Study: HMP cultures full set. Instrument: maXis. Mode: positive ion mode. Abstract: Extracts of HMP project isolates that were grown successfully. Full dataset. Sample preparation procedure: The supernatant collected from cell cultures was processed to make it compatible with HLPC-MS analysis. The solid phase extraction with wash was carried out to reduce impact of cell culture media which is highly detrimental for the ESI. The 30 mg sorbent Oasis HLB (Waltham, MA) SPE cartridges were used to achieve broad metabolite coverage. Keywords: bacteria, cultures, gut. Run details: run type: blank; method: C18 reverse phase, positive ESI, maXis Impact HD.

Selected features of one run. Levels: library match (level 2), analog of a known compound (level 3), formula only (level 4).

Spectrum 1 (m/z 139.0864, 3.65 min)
139.0861 / 100 (precursor)
121.0762 / 39 (C7H9N2+ (loss of H2O))
109.0745 / 8 (C6H9N2+ (loss of CH2O))
110.0829 / 3
122.0776 / 2
97.0523 / 2
108.0670 / 2
111.0959 / 2
122.0955 / 2
119.0016 / 2
Likely formula C7H10N2O ([M+H]+, ion C7H11N2O+). Estimated probability 0.91.
Ranked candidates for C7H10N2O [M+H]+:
- 2-(3-methylpyrazin-2-yl)ethanol, Cc1nccnc1CCO 30%
- 2-(6-methylpyrazin-2-yl)ethanol, Cc1cncc(CCO)n1 21%
- 2-(5-methylpyrazin-2-yl)ethanol, Cc1cnc(CCO)cn1 5%
- 3-(2-methyl-1H-imidazol-5-yl)prop-2-en-1-ol, Cc1ncc(C=CCO)[nH]1 3%
- not listed 41%

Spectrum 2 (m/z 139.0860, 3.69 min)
139.0863 / 100 (precursor)
121.0757 / 43 (C7H9N2+ (loss of H2O))
109.0764 / 12 (C6H9N2+ (loss of CH2O))
108.0652 / 4
122.0782 / 3
94.0647 / 3 (C6H8N+ (loss of CH3NO))
96.0686 / 3
119.0610 / 2
111.0896 / 2
128.0123 / 2
Likely formula C7H10N2O ([M+H]+, ion C7H11N2O+). Estimated probability 0.92.
Ranked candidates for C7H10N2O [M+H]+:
- 2-(3-methylpyrazin-2-yl)ethanol, Cc1nccnc1CCO 30%
- 2-(6-methylpyrazin-2-yl)ethanol, Cc1cncc(CCO)n1 21%
- 2-(5-methylpyrazin-2-yl)ethanol, Cc1cnc(CCO)cn1 5%
- 3-(2-methyl-1H-imidazol-5-yl)prop-2-en-1-ol, Cc1ncc(C=CCO)[nH]1 3%
- not listed 41%

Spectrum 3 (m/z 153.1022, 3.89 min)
153.1015 / 100 (precursor)
123.0926 / 68 (C7H11N2+ (loss of CH2O))
135.0916 / 43 (C8H11N2+ (loss of H2O))
122.0850 / 7
98.9928 / 6
142.1670 / 5
135.0542 / 4
136.0970 / 4
142.9702 / 4
82.0656 / 4 (C5H8N+ (loss of C3H5NO))
Likely formula C8H12N2O ([M+H]+, ion C8H13N2O+). Estimated probability 0.94.
Ranked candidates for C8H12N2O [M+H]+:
- 2-(3,6-dimethylpyrazin-2-yl)ethanol, Cc1cnc(C)c(CCO)n1 30%
- 2-(5,6-dimethylpyrazin-2-yl)ethanol, Cc1ncc(CCO)nc1C 7%
- Cc1cnc(CCO)c(C)n1 (in silico) 6%
- not listed 57%

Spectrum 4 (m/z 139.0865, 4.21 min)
139.0866 / 100 (precursor)
121.0758 / 35 (C7H9N2+ (loss of H2O))
109.0768 / 11 (C6H9N2+ (loss of CH2O))
121.1433 / 2
124.0523 / 2
93.0561 / 2
134.9976 / 2
Likely formula C7H10N2O ([M+H]+, ion C7H11N2O+). Estimated probability 0.95.
Ranked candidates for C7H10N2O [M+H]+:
- [2-(methylamino)-3-pyridinyl]methanol, CNc1ncccc1CO 16%
- [(2-methyl-3-pyridinyl)amino]methanol, Cc1ncccc1NCO 6%
- CCc1cncc(CO)n1 (in silico) 3%
- not listed 75%

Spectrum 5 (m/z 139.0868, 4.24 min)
139.0860 / 100 (precursor)
121.0760 / 31 (C7H9N2+ (loss of H2O))
109.0751 / 14 (C6H9N2+ (loss of CH2O))
122.0767 / 4
115.0201 / 3
81.0579 / 2
96.0704 / 2
108.0634 / 2
110.0787 / 1
134.9763 / 1
Likely formula C7H10N2O ([M+H]+, ion C7H11N2O+). Estimated probability 0.93.
Ranked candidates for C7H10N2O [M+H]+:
- 2-(3-methylpyrazin-2-yl)ethanol, Cc1nccnc1CCO 30%
- 2-(6-methylpyrazin-2-yl)ethanol, Cc1cncc(CCO)n1 21%
- 2-(5-methylpyrazin-2-yl)ethanol, Cc1cnc(CCO)cn1 5%
- 3-(2-methyl-1H-imidazol-5-yl)prop-2-en-1-ol, Cc1ncc(C=CCO)[nH]1 3%
- not listed 41%

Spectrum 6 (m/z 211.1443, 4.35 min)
211.1441 / 100 (precursor)
86.0954 / 10 (C5H12N+)
183.1496 / 4 (C10H19N2O+ (loss of CO))
99.0643 / 2
98.0634 / 2
155.1556 / 2
154.0704 / 2
166.1225 / 2 (C10H16NO+ (loss of CH3NO))
162.0021 / 2
138.1299 / 2
Composition C11H19N2O2+; not identified further. Likely class: Carboxylic acids and derivatives. Estimated probability 0.96.
Ranked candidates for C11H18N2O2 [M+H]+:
- Cyclo(proline-leucine), CC(C)CC1NC(=O)C2CCCN2C1=O 9%
- CCCCC1NC(=O)C2CCCN2C1=O 8%
- not listed 83%

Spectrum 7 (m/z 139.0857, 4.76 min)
139.0876 / 100 (precursor)
121.0754 / 33 (C7H9N2+ (loss of H2O))
109.0750 / 20 (C6H9N2+ (loss of CH2O))
108.0681 / 3
122.0588 / 3 (C7H8NO+ (loss of NH3))
95.0581 / 3
107.0607 / 2 (C6H7N2+ (loss of CH4O))
Likely formula C7H10N2O ([M+H]+, ion C7H11N2O+). Estimated probability 0.91.
Ranked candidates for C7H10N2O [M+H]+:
- 2-(3-methylpyrazin-2-yl)ethanol, Cc1nccnc1CCO 30%
- 2-(6-methylpyrazin-2-yl)ethanol, Cc1cncc(CCO)n1 21%
- 2-(5-methylpyrazin-2-yl)ethanol, Cc1cnc(CCO)cn1 5%
- 3-(2-methyl-1H-imidazol-5-yl)prop-2-en-1-ol, Cc1ncc(C=CCO)[nH]1 3%
- not listed 41%

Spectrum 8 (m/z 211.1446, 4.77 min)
211.1438 / 100 (precursor)
86.0953 / 18 (C5H12N+)
138.1270 / 9 (C9H16N+ (loss of C2H3NO2))
127.0847 / 4
154.0723 / 4 (C7H10N2O2+•)
155.1540 / 4 (C9H19N2+ (loss of C2O2))
183.1492 / 4 (C10H19N2O+ (loss of CO))
87.1033 / 3
115.0924 / 3
130.0047 / 3
Composition C11H19N2O2+; not identified further. Likely class: Carboxylic acids and derivatives. Estimated probability 0.99.
Ranked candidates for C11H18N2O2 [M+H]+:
- Cyclo(proline-leucine), CC(C)CC1NC(=O)C2CCCN2C1=O 32%
- CCCCC1NC(=O)C2CCCN2C1=O 7%
- not listed 61%

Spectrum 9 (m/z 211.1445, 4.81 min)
211.1440 / 100 (precursor)
86.0954 / 11 (C5H12N+)
138.1292 / 6
98.0606 / 4 (C5H8NO+)
196.0970 / 3
183.1476 / 3 (C10H19N2O+ (loss of CO))
140.1428 / 3 (C9H18N+ (loss of C2HNO2))
180.0737 / 2
155.1540 / 2 (C9H19N2+ (loss of C2O2))
171.1104 / 2
Composition C11H19N2O2+; not identified further. Estimated probability 0.98.
Ranked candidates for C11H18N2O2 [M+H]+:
- Cyclo(proline-leucine), CC(C)CC1NC(=O)C2CCCN2C1=O 12%
- CCCCC1NC(=O)C2CCCN2C1=O 12%
- not listed 76%

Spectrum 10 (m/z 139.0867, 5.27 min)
139.0863 / 100 (precursor)
121.0757 / 22 (C7H9N2+ (loss of H2O))
109.0824 / 10
80.0491 / 5 (C5H6N+ (loss of C2H5NO))
111.0898 / 5
122.0608 / 4 (C7H8NO+ (loss of NH3))
120.0454 / 4
111.0557 / 4 (C5H7N2O+ (loss of C2H4))
124.0644 / 3
96.8935 / 3
Likely formula C7H10N2O ([M+H]+, ion C7H11N2O+). Estimated probability 0.95.
Ranked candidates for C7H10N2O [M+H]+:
- 5,6-diaminobicyclo[2.2.1]hepta-2,4-dien-1-ol, NC1=C2C=CC(O)(C2)C1N 8%
- (2,4-dimethylpyrimidin-5-yl)methanol, Cc1ncc(CO)c(C)n1 5%
- 2,4-diamino-6-methylphenol, Cc1cc(N)cc(N)c1O 4%
- not listed 83%

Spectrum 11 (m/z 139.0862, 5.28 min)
139.0863 / 100 (precursor)
121.0757 / 28 (C7H9N2+ (loss of H2O))
109.0752 / 15 (C6H9N2+ (loss of CH2O))
108.0687 / 8 (C6H8N2+•)
110.0754 / 7
96.0669 / 4
97.9904 / 4
80.9463 / 4
Likely formula C7H10N2O ([M+H]+, ion C7H11N2O+). Estimated probability 0.90.
Ranked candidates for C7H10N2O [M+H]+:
- 2-(3-methylpyrazin-2-yl)ethanol, Cc1nccnc1CCO 30%
- 2-(6-methylpyrazin-2-yl)ethanol, Cc1cncc(CCO)n1 21%
- 2-(5-methylpyrazin-2-yl)ethanol, Cc1cnc(CCO)cn1 5%
- 3-(2-methyl-1H-imidazol-5-yl)prop-2-en-1-ol, Cc1ncc(C=CCO)[nH]1 3%
- not listed 41%

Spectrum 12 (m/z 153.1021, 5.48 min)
153.1033 / 100 (precursor)
135.0907 / 29 (C8H11N2+ (loss of H2O))
123.0888 / 22
79.0535 / 9 (C6H7+ (loss of C2H6N2O))
84.0802 / 9 (C5H10N+ (loss of C3H3NO))
122.0867 / 7
124.0948 / 7
Likely formula C8H12N2O ([M+H]+, ion C8H13N2O+). Estimated probability 0.93.
Ranked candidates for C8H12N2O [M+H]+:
- 2-(3,6-dimethylpyrazin-2-yl)ethanol, Cc1cnc(C)c(CCO)n1 30%
- 2-(5,6-dimethylpyrazin-2-yl)ethanol, Cc1ncc(CCO)nc1C 7%
- Cc1cnc(CCO)c(C)n1 (in silico) 6%
- not listed 57%

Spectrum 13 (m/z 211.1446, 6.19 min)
211.1442 / 100 (precursor)
86.0953 / 19 (C5H12N+)
183.1493 / 6 (C10H19N2O+ (loss of CO))
114.0899 / 5 (C6H12NO+ (loss of C5H7NO))
98.0594 / 4 (C5H8NO+)
201.1281 / 3
166.0810 / 2
112.0240 / 2
99.0617 / 2
153.0590 / 2
Composition C11H19N2O2+; not identified further. Likely class: Carboxylic acids and derivatives. Estimated probability 0.98.
Ranked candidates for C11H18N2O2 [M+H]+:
- Cyclo(proline-leucine), CC(C)CC1NC(=O)C2CCCN2C1=O 8%
- CCCCC1NC(=O)C2CCCN2C1=O 5%
- not listed 87%

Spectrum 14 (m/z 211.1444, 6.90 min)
211.1448 / 100
86.0962 / 17 (C5H12N+)
183.1488 / 10 (C10H19N2O+ (loss of CO))
98.0591 / 5 (C5H8NO+)
87.1008 / 2
154.0627 / 2
209.1403 / 2
123.1166 / 2 (C9H15+ (loss of C2H4N2O2))
136.0764 / 2 (C8H10NO+ (loss of C3H9NO))
189.0790 / 2
Composition C11H19N2O2+; not identified further. Estimated probability 0.98.

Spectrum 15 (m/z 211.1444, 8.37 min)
211.1442 / 100 (precursor)
86.0964 / 47 (C5H12N+)
98.0586 / 16 (C5H8NO+)
153.0727 / 12
155.1507 / 9
138.1212 / 8
150.0641 / 7
195.1242 / 7 (C11H17NO2+•)
175.1445 / 6
193.0812 / 5
Composition C11H19N2O2+; not identified further. Estimated probability 0.91.
Ranked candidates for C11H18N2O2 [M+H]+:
- Cyclo(proline-leucine), CC(C)CC1NC(=O)C2CCCN2C1=O 9%
- CCCCC1NC(=O)C2CCCN2C1=O 4%
- not listed 87%

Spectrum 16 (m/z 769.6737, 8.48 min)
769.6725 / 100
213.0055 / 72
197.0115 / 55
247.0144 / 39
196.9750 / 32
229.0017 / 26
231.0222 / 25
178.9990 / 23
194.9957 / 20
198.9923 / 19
No annotation.

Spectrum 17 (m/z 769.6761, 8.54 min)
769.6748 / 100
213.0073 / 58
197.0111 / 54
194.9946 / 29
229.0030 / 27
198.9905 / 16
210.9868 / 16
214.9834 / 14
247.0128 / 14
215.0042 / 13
Unassigned.

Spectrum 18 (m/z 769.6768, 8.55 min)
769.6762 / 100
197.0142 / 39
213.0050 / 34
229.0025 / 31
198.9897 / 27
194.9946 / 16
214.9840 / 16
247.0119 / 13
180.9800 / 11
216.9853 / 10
No annotation.

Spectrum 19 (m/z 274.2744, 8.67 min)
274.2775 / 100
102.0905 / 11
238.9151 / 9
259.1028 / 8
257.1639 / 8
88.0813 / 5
Unassigned.

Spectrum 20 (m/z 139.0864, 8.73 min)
139.0861 / 100 (precursor)
121.0756 / 18 (C7H9N2+ (loss of H2O))
106.0316 / 10
120.0461 / 10
96.0451 / 7 (C5H6NO+ (loss of C2H5N))
Likely formula C7H10N2O ([M+H]+, ion C7H11N2O+). Estimated probability 0.91.
Ranked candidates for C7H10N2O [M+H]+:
- 2-(pyridin-2-ylamino)ethanol, OCCNc1ccccn1 18%
- 5,6-diaminobicyclo[2.2.1]hepta-2,4-dien-1-ol, NC1=C2C=CC(O)(C2)C1N 6%
- (5-cyclopropyl-1H-imidazol-2-yl)methanol, OCc1ncc(C2CC2)[nH]1 4%
- not listed 72%

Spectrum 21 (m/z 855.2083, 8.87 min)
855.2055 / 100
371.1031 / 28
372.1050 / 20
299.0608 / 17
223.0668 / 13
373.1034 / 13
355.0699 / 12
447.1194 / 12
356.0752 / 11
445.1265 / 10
Not annotated.

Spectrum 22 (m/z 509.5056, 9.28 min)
254.2483 / 100 (C16H32NO+)
282.2798 / 81 (C18H36NO+)
271.2751 / 66 (C16H35N2O+)
509.5023 / 42 (precursor)
299.3027 / 34 (C18H39N2O+)
281.2956 / 28 (C18H37N2+)
283.2827 / 28
253.2670 / 14
255.2489 / 12
272.2780 / 10
Likely formula C32H64N2O2 ([M+H]+, ion C32H65N2O2+). Likely class: Fatty Acyls. Estimated probability 0.92.
Ranked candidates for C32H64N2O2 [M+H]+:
- N-[2-(tetradecanoylamino)ethyl]hexadecanamide, CCCCCCCCCCCCCCCC(=O)NCCNC(=O)CCCCCCCCCCCCC 50%
- not listed 50%

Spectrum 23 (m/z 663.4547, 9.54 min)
439.2043 / 100 (C26H32O4P+)
663.4526 / 75 (precursor)
495.2650 / 64 (C30H40O4P+)
607.3915 / 52 (C38H56O4P+ (loss of C4H8))
383.1421 / 52 (C22H24O4P+)
327.0805 / 41
496.2674 / 32
440.2100 / 28
551.3295 / 19 (C34H48O4P+)
608.3976 / 19
C42H63O4P, [M+H]+: Tris(2,4-di-tert-butylphenyl)phosphate or an isomer (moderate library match). CC(C)(C)c1ccc(OP(=O)(Oc2ccc(C(C)(C)C)cc2C(C)(C)C)Oc2ccc(C(C)(C)C)cc2C(C)(C)C)c(C(C)(C)C)c1. Belongs to Organic acids and derivatives / Organic phosphoric acids and derivatives.

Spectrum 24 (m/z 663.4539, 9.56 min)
663.4532 / 100 (precursor)
607.3885 / 91 (C38H56O4P+ (loss of C4H8))
495.2672 / 77 (C30H40O4P+)
439.2041 / 69 (C26H32O4P+)
383.1406 / 59 (C22H24O4P+)
327.0805 / 44
440.2090 / 36 (C26H33O4P+•)
496.2722 / 32
608.3972 / 29 (C38H57O4P+•)
551.3228 / 23
Level 3: C42H63O4P | [M+H]+ | Tris(2,4-di-tert-butylphenyl)phosphate or isomer | c1(C(C)(C)C)cc(C(C)(C)C)ccc1OP(=O)(Oc1ccc(C(C)(C)C)cc1C(C)(C)C)Oc1ccc(C(C)(C)C)cc1C(C)(C)C. Class: Organic phosphoric acids and derivatives.
